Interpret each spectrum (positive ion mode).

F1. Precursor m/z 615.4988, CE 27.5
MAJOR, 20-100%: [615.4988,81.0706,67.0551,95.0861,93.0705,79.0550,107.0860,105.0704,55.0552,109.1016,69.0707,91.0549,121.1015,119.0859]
C39H67O5+; most likely C39H66O5 as [M+H]+. No structure assigned. Likely class: Glycerolipids. Confidence 0.95.
Peak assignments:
m/z 55.0552 C4H7+
m/z 67.0551 C5H7+
m/z 69.0707 C5H9+
m/z 79.0550 C6H7+
m/z 81.0706 C6H9+
m/z 91.0549 C7H7+
m/z 93.0705 C7H9+
m/z 95.0861 C7H11+
m/z 105.0704 C8H9+
m/z 107.0860 C8H11+
m/z 109.1016 C8H13+
m/z 119.0859 C9H11+
m/z 121.1015 C9H13+
m/z 615.4988 C39H67O5+ (precursor)

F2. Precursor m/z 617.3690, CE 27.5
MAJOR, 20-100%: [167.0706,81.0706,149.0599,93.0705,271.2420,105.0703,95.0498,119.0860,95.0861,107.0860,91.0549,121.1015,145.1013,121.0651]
Best ion formula, uncertain: C35H53O9+. Confidence 0.81.
Peak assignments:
m/z 81.0706 C6H9+
m/z 91.0549 C7H7+
m/z 93.0705 C7H9+
m/z 95.0498 C6H7O+
m/z 95.0861 C7H11+
m/z 105.0703 C8H9+
m/z 107.0860 C8H11+
m/z 119.0860 C9H11+
m/z 121.0651 C8H9O+
m/z 121.1015 C9H13+
m/z 145.1013 C11H13+
m/z 149.0599 C9H9O2+
m/z 167.0706 C9H11O3+
m/z 271.2420 C20H31+

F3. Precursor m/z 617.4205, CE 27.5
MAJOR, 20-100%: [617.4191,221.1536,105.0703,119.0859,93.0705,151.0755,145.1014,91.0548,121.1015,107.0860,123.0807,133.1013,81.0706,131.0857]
C40H57O5+ fits the precursor and fragments; [M+H]+ of C40H56O5. Structure not assigned.
Peak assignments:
m/z 81.0706 C6H9+
m/z 91.0548 C7H7+
m/z 93.0705 C7H9+
m/z 105.0703 C8H9+
m/z 107.0860 C8H11+
m/z 119.0859 C9H11+
m/z 121.1015 C9H13+
m/z 123.0807 C8H11O+
m/z 131.0857 C10H11+
m/z 133.1013 C10H13+
m/z 145.1014 C11H13+
m/z 151.0755 C9H11O2+
m/z 221.1536 C14H21O2+
m/z 617.4191 C40H57O5+ (precursor)

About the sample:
Source given for the study: Lycium chinense
Mass spectrometer: Q Exactive
Study: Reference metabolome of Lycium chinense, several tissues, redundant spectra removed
